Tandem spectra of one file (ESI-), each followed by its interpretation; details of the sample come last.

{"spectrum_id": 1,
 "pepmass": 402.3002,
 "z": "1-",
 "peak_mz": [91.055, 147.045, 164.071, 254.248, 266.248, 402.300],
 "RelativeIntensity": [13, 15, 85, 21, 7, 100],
 "annotation": ["C7H7-", "C9H7O2-", "C9H10NO2-", "C16H32NO-", "C17H32NO-", "precursor"]}
Interpretation: Composition C25H40NO3-; not identified further. Class: Carboxylic acids and derivatives. (p = 1.00). Observed at 7.0 min. Energy setting: 30.

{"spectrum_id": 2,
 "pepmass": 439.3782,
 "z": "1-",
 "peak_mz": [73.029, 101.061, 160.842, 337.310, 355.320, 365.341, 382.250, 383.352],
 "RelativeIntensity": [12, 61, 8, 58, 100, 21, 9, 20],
 "annotation": ["C3H5O2-", "C5H9O2-", "", "C22H41O2-", "C22H43O3-", "C24H45O2-", "", "C24H47O3-"]}
Interpretation: Composition C27H51O4-; not identified further. Class: Fatty Acyls. (p = 1.00). Observed at 6.8 min. Energy setting: 30.

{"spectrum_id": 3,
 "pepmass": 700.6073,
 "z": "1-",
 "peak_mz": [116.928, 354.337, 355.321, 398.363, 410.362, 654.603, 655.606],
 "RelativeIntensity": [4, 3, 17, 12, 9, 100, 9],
 "annotation": ["", "", "C22H43O3-", "C24H48NO3-", "C25H48NO3-", "C40H80NO5-", ""]}
Interpretation: Composition C41H82NO7-; not identified further. Class: Sphingolipids. (p = 1.00). Observed at 6.8 min. Energy setting: 30.

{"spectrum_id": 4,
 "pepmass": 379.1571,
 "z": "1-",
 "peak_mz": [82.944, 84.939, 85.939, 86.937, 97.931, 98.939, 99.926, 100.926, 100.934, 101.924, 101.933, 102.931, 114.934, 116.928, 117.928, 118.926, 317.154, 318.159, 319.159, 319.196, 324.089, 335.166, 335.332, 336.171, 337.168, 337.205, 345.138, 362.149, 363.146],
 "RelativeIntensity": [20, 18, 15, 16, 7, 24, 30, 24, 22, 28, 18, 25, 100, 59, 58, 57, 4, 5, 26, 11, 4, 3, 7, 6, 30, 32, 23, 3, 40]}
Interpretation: Unknown. Observed at 6.8 min. Energy setting: 30.

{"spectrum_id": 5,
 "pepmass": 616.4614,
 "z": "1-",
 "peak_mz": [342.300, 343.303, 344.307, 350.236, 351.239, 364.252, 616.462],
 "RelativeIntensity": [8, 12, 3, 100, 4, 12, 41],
 "annotation": ["C20H40NO3-", "C21H43OS-", "", "C17H36NO4S-", "", "C18H38NO4S-", "precursor"]}
Interpretation: C34H66NO6S-; most likely C34H67NO6S as [M-H]-. No structure assigned. Class: Fatty Acyls. (p = 0.90). Observed at 6.8 min. Energy setting: 30.

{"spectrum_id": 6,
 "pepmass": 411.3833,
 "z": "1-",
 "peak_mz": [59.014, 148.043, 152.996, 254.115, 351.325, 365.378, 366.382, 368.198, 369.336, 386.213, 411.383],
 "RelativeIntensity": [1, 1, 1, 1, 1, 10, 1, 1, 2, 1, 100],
 "annotation": ["C2H3O2-", "", "", "", "C23H43O2-", "C25H49O-", "", "", "C23H45O3-", "", "precursor"]}
Interpretation: Composition C26H51O3-; not identified further. Class: Fatty Acyls. (p = 1.00). Observed at 6.8 min. Energy setting: 30.

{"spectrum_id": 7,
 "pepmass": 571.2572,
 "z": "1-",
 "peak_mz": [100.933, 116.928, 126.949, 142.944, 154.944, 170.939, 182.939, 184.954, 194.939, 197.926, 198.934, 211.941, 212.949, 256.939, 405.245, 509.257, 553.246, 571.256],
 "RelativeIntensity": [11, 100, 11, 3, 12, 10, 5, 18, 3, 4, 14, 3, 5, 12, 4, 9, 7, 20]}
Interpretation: Unknown. Observed at 6.8 min. Energy setting: 30.

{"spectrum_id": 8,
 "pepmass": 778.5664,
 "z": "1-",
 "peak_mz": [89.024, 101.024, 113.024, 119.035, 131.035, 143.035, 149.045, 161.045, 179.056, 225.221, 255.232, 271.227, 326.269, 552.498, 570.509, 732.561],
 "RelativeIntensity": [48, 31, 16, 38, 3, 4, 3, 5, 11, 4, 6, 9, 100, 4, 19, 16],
 "annotation": ["C3H5O3-", "C4H5O3-", "C5H5O3-", "C4H7O4-", "", "C6H7O4-", "", "C6H9O5-", "C6H11O6-", "", "C16H31O2-", "C16H31O3-", "C19H36NO3-", "C34H66NO4-", "C34H68NO5-", "C40H78NO10-"]}
Interpretation: Composition C41H80NO12-; not identified further. (p = 0.98). Observed at 6.8 min. Energy setting: 30.

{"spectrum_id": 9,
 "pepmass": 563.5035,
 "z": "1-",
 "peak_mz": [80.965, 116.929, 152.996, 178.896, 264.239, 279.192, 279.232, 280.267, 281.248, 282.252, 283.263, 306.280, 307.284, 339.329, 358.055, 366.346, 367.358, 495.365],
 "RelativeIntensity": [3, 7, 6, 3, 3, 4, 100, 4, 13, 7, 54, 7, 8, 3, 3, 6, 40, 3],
 "annotation": ["", "", "", "", "", "", "C18H31O2-", "", "C18H33O2-", "", "C18H35O2-", "", "", "", "", "", "C24H47O2-", ""]}
Interpretation: Composition C36H67O4-; not identified further. Class: Fatty Acyls. (p = 0.99). Observed at 6.8 min. Energy setting: 30.

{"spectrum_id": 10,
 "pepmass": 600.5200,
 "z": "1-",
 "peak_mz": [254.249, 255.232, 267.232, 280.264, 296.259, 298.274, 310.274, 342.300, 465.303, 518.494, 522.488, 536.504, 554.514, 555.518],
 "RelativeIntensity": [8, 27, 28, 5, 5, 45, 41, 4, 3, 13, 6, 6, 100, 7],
 "annotation": ["C16H32NO-", "C16H31O2-", "C17H31O2-", "C18H34NO-", "C18H34NO2-", "C18H36NO2-", "C19H36NO2-", "", "", "C34H64NO2-", "C33H64NO3-", "C34H66NO3-", "C34H68NO4-", ""]}
Interpretation: Composition C35H70NO6-; not identified further. Class: Sphingolipids. (p = 1.00). Observed at 6.8 min. Energy setting: 30.

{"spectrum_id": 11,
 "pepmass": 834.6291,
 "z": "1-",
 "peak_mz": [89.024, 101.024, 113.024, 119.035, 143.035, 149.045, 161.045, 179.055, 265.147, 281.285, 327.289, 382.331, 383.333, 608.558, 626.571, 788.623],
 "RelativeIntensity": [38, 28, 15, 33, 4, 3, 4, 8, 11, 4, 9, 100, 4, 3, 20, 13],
 "annotation": ["C3H5O3-", "C4H5O3-", "C5H5O3-", "C4H7O4-", "C6H7O4-", "", "C6H9O5-", "C6H11O6-", "C18H19NO-•", "", "C20H39O3-", "C23H44NO3-", "", "", "C38H76NO5-", "C44H86NO10-"]}
Interpretation: Composition C45H88NO12-; not identified further. Class: Fatty Acyls. (p = 0.96). Observed at 6.8 min. Energy setting: 30.

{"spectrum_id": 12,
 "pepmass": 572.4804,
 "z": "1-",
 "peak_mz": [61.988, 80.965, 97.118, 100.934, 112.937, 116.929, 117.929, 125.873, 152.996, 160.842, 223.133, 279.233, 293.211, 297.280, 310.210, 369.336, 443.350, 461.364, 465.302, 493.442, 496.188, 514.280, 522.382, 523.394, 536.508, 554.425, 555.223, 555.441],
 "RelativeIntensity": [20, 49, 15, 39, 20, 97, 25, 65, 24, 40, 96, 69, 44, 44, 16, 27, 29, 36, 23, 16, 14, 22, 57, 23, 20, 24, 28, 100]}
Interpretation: No confident match or formula. Observed at 6.9 min. Energy setting: 30.

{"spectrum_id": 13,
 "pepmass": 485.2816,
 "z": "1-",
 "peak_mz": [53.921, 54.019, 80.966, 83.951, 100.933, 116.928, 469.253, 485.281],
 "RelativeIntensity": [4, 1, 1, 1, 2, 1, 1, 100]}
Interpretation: Not annotated. Observed at 7.0 min. Energy setting: 30.

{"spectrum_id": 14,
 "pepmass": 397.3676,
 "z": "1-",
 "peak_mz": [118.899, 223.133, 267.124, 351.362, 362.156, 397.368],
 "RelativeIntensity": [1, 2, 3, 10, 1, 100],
 "annotation": ["", "", "", "C24H47O-", "", "precursor"]}
Interpretation: Composition C25H49O3-; not identified further. Class: Fatty Acyls. (p = 0.99). Observed at 6.8 min. Energy setting: 30.

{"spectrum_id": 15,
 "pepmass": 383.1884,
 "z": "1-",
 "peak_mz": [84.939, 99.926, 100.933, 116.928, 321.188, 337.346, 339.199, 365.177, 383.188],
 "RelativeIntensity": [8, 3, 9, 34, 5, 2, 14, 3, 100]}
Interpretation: No annotation. Observed at 7.0 min. Energy setting: 30.

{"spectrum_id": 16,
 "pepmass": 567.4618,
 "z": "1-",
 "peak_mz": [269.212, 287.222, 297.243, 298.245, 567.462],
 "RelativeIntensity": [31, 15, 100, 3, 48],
 "annotation": ["C16H29O3-", "C16H31O4-", "C18H33O3-", "", "precursor"]}
Interpretation: Composition C34H63O6-; not identified further. (p = 0.99). Observed at 7.0 min. Energy setting: 30.

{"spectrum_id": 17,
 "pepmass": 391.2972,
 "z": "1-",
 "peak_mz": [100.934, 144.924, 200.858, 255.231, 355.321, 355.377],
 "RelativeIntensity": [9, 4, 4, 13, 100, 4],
 "annotation": ["", "", "", "", "C22H43O3-", ""]}
Interpretation: C22H44ClO3-; most likely C22H44O3 as [M+Cl]-. No structure assigned. Class: Fatty Acyls. (p = 0.98). Observed at 7.0 min. Energy setting: 30.
Possible structures for C22H44O3 [M+Cl]- (probability): 0.11 9-hydroxydocosanoic acid, CCCCCCCCCCCCCC(O)CCCCCCCC(=O)O; 0.09 14-hydroxydocosanoic acid, CCCCCCCCC(O)CCCCCCCCCCCCC(=O)O; 0.06 7-hydroxydocosanoic acid, CCCCCCCCCCCCCCCC(O)CCCCCC(=O)O; 0.06 16-hydroxydocosanoic acid, CCCCCCC(O)CCCCCCCCCCCCCCC(=O)O; 0.68 none of these

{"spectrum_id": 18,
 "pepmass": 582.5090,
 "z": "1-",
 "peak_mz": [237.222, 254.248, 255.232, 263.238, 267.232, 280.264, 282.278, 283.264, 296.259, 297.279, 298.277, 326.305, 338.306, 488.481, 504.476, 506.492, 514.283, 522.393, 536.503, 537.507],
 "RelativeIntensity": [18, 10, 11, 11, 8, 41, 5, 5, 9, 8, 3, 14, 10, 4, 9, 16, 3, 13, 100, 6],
 "annotation": ["C16H29O-", "C16H32NO-", "C16H31O2-", "C18H31O-", "C17H31O2-", "C18H34NO-", "", "C18H35O2-", "C18H34NO2-", "C19H37O2-", "", "C20H40NO2-", "C21H40NO2-", "", "C33H62NO2-", "C33H64NO2-", "", "", "C34H66NO3-", ""]}
Interpretation: Composition C35H68NO5-; not identified further. Class: Sphingolipids. (p = 1.00). Observed at 6.8 min. Energy setting: 30.

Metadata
Species: Mus musculus
Acquired on: Thermo Orbitrap Exploris 120
Preparation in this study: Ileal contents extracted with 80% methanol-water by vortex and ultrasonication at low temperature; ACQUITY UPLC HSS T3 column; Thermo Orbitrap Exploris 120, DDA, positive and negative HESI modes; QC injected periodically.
Extract: 80% methanol-water
Dose: 12 mg/kg
Strain: C57BL/6J
Treatment: sodium fluoride (gavage)
Material: ileal contents
Time: 8 weeks
Data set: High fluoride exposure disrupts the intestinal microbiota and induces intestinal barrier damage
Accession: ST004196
